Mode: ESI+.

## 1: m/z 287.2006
95.0856 42 C7H11+ (loss of C12H16O2)
109.1014 17 C8H13+ (loss of C11H14O2)
121.1012 17 C9H13+ (loss of C10H14O2)
123.1169 15 C9H15+ (loss of C10H12O2)
145.1011 18 C11H13+ (loss of C8H14O2)
159.1170 18 C12H15+ (loss of C7H12O2)
163.1482 26 C12H19+ (loss of C7H8O2)
177.1639 61 C13H21+ (loss of C6H6O2)
187.1484 16 C14H19+ (loss of C5H8O2)
195.1745 50 C13H23O+ (loss of C6H4O)
205.1587 43 C14H21O+ (loss of C5H6O)
213.1639 47 C16H21+ (loss of C3H6O2)
227.1806 21 C17H23+ (loss of C2H4O2)
227.2007 55
237.1848 45 C15H25O2+ (loss of C4H2)
255.1744 25 C18H23O+ (loss of CH4O)
273.2066 24
287.2010 100 precursor
Which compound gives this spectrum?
The ion is C19H27O2+. (p = 1.00). tR 1360 s.

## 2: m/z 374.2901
67.0544 11 C5H7+
81.0700 18 C6H9+
95.0855 26 C7H11+
109.1012 10 C8H13+
121.1014 11 C9H13+
133.1014 10 C10H13+
135.1172 10 C10H15+
147.1164 10 C11H15+
151.1119 12 C10H15O+
229.1957 20 C17H25+ (loss of C3H15NO5)
247.2060 37 C17H27O+ (loss of C3H13NO4)
265.2164 12 C17H29O2+ (loss of C3H11NO3)
275.2007 40 C18H27O2+ (loss of C2H13NO3)
279.2322 100 C18H31O2+ (loss of C2H9NO3)
281.2479 9 C18H33O2+ (loss of C2H7NO3)
293.2105 37 C18H29O3+ (loss of C2H11NO2)
325.2372 40 C19H33O4+ (loss of CH7NO)
343.2489 11 C19H35O5+ (loss of CH5N)
What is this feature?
Ion C20H40NO5+, likely [M+NH4]+ of C20H36O5; structure open. (p = 0.96). tR 1363 s.

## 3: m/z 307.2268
71.0855 5 C5H11+
109.1013 5 C8H13+ (loss of C11H18O3)
118.1018 6
123.1170 16 C9H15+ (loss of C10H16O3)
135.1171 5 C10H15+ (loss of C9H16O3)
141.9660 4
151.1484 19 C11H19+ (loss of C8H12O3)
217.9652 7
217.9777 9
229.1948 7 C17H25+ (loss of C2H6O3)
247.2058 30 C17H27O+ (loss of C2H4O2)
268.2814 5
275.2009 100 C18H27O2+ (loss of CH4O)
304.1741 7
307.2252 59 precursor
Identity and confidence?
The ion is C19H31O3+. (p = 1.00). tR 1371 s.

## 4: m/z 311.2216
81.0699 12 C6H9+
83.0491 8 C5H7O+
95.0857 16 C7H11+
107.0856 8 C8H11+
109.1013 13 C8H13+
111.0441 43 C6H7O2+
121.1012 19 C9H13+ (loss of C9H18O4)
123.1169 8 C9H15+ (loss of C9H16O4)
135.1169 11 C10H15+ (loss of C8H16O4)
205.1956 8 C15H25+ (loss of C3H6O4)
215.1802 7 C16H23+ (loss of C2H8O4)
223.2060 54 C15H27O+ (loss of C3H4O3)
225.1639 8 C17H21+ (loss of CH10O4)
233.1904 9 C16H25O+ (loss of C2H6O3)
251.2010 39 C16H27O2+ (loss of C2H4O2)
261.1840 14
279.1955 71 C17H27O3+ (loss of CH4O)
297.2062 100 C17H29O4+ (loss of CH2)
Annotation?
The ion is C18H31O4+. (p = 1.00). tR 1371 s.

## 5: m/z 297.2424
69.0700 14 C5H9+
81.0701 25 C6H9+
83.0492 14 C5H7O+
93.0699 16 C7H9+
95.0857 36 C7H11+
107.0855 17 C8H11+ (loss of C10H22O3)
109.1013 32 C8H13+ (loss of C10H20O3)
111.0442 68 C6H7O2+ (loss of C12H26O)
121.1012 36 C9H13+ (loss of C9H20O3)
135.1168 23 C10H15+ (loss of C8H18O3)
149.1326 15 C11H17+ (loss of C7H16O3)
205.1956 24 C15H25+ (loss of C3H8O3)
215.1796 16 C16H23+ (loss of C2H10O3)
223.2058 100 C15H27O+ (loss of C3H6O2)
251.2007 56 C16H27O2+ (loss of C2H6O)
261.1847 26
279.1955 93
297.2403 14 precursor
Which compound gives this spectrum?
The ion is C18H33O3+. (p = 1.00). tR 1371 s.

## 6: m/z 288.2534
81.0701 23 C6H9+
83.0855 19 C6H11+
95.0854 31 C7H11+ (loss of C9H23NO3)
97.1013 24 C7H13+ (loss of C9H21NO3)
106.0864 32
109.1014 31 C8H13+ (loss of C8H21NO3)
111.1169 20 C8H15+ (loss of C8H19NO3)
123.1170 44 C9H15+ (loss of C7H19NO3)
193.1959 94 C14H25+ (loss of C2H9NO3)
203.1798 38 C15H23+ (loss of CH11NO3)
211.2060 42 C14H27O+ (loss of C2H7NO2)
221.1905 59 C15H25O+ (loss of CH9NO2)
238.1894 21
239.2009 93 C15H27O2+ (loss of CH7NO)
245.0412 19
248.3099 18
257.2118 100 C15H29O3+ (loss of CH5N)
271.2271 26 C16H31O3+ (loss of NH3)
Annotation?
The ion is C16H34NO3+. Class: Fatty Acyls. (p = 1.00). tR 1372 s.

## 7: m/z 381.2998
55.0545 5 C4H7+
57.0702 4 C4H9+
67.0544 8 C5H7+
69.0700 12 C5H9+
81.0699 15 C6H9+
83.0856 13 C6H11+
93.0699 5 C7H9+
95.0856 21 C7H11+
97.1012 13 C7H13+
109.1012 13 C8H13+
111.1168 5 C8H15+
121.1012 9 C9H13+
123.1170 5 C9H15+
135.1168 9 C10H15+
149.1325 4 C11H17+
247.2422 6 C18H31+ (loss of C5H10O4)
265.2527 16 C18H33O+ (loss of C5H8O3)
381.2998 100 precursor
What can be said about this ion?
The ion is C23H41O4+. Class: Glycerolipids. (p = 1.00). tR 1375 s.

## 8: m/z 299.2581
57.0701 19 C4H9+
69.0700 22 C5H9+
81.0701 26 C6H9+
83.0856 36 C6H11+
85.1013 43 C6H13+
95.0857 35 C7H11+
97.1013 47 C7H13+
109.1012 17 C8H13+ (loss of C10H22O3)
111.1170 17 C8H15+ (loss of C10H20O3)
113.0961 62 C7H13O+ (loss of C11H22O2)
123.1169 18 C9H15+ (loss of C9H20O3)
135.1168 16 C10H15+ (loss of C8H20O3)
161.1327 12 C12H17+ (loss of C6H18O3)
175.1486 14
245.2267 20 C18H29+ (loss of 3 H2O)
253.2527 17 C17H33O+ (loss of CH2O2)
263.2371 22 C18H31O+ (loss of 2 H2O)
299.2583 100 precursor
Which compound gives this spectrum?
The ion is C18H35O3+. (p = 1.00). tR 1375 s.

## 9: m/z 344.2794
50.0168 4
68.9704 4
165.1282 6 C11H17O+ (loss of C8H21NO3)
190.1975 5
233.2648 5
237.9591 5
241.1960 7 C18H25+ (loss of CH13NO4)
249.2216 19 C17H29O+ (loss of C2H9NO3)
269.1897 5
277.2162 100 C18H29O2+ (loss of CH9NO2)
288.9649 5
295.2267 6 C18H31O3+ (loss of CH7NO)
309.2425 8 C19H33O3+ (loss of H2O + NH3)
311.3673 5
312.7402 5
313.2377 14 C18H33O4+ (loss of CH5N)
317.8564 5
Which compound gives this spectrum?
The ion is C19H38NO4+. (p = 0.94). tR 1376 s.

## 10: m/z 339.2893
55.0545 4 C4H7+
67.0543 7 C5H7+
69.0699 12 C5H9+
71.0856 5 C5H11+
81.0699 11 C6H9+
83.0857 13 C6H11+
95.0856 15 C7H11+
97.1013 15 C7H13+
109.1011 8 C8H13+
111.1169 4 C8H15+
121.1013 7 C9H13+
123.1167 4 C9H15+
135.1168 9 C10H15+
149.1326 5 C11H17+ (loss of C10H22O3)
247.2412 4
265.2526 8 C18H33O+ (loss of C3H6O2)
307.2272 5
339.2893 100 precursor
What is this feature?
The ion is C21H39O3+. Class: Glycerolipids. (p = 1.00). tR 1378 s.

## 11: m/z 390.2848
83.0856 8 C6H11+
97.1012 20 C7H13+
107.0853 10 C8H11+
111.1169 12 C8H15+
121.1011 19 C9H13+
125.0961 49 C8H13O+
135.0805 11 C9H11O+
139.1116 25 C9H15O+
153.0910 11 C9H13O2+
171.1380 8 C10H19O2+
189.1119 12 C9H17O4+
203.1278 100 C10H19O4+ (loss of C10H21NO2)
216.1951 39 C12H26NO2+ (loss of C8H14O4)
217.1434 51 C11H21O4+ (loss of C9H19NO2)
291.2317 18 C19H31O2+ (loss of CH9NO4)
304.1697 18
323.2574 10
359.2422 29 C19H35O6+ (loss of CH5N)
Annotation?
The ion is C20H40NO6+. (p = 0.99). tR 1379 s.

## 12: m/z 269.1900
69.0701 8 C5H9+
81.0700 8 C6H9+ (loss of C13H16O)
83.0854 9 C6H11+ (loss of C13H14O)
95.0856 15 C7H11+ (loss of C12H14O)
97.1012 8 C7H13+ (loss of C12H12O)
107.0857 8 C8H11+ (loss of C11H14O)
121.1011 9 C9H13+ (loss of C10H12O)
135.1167 9 C10H15+ (loss of C9H10O)
137.1328 7 C10H17+ (loss of C9H8O)
139.1117 8 C9H15O+ (loss of C10H10)
163.1477 7 C12H19+ (loss of C7H6O)
171.0805 9 C12H11O+ (loss of C7H14)
213.1271 25 C15H17O+ (loss of C4H8)
219.2113 18
227.1433 23 C16H19O+ (loss of C3H6)
237.1848 8
237.2215 12
269.1902 100 precursor
Which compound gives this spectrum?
The ion is C19H25O+. (p = 0.95). tR 1383 s.

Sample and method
Listed for the study as a whole: Synechococcus, environmental samples
Mass spectrometer: Q Exactive HF
Preparation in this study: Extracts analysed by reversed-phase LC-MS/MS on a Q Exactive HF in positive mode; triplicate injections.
Material: marine dissolved organic matter
Method: positive mode LC-MS/MS, Q Exactive HF
Data set: DOM Interlab-LCMS 2021 - Lab24
Repository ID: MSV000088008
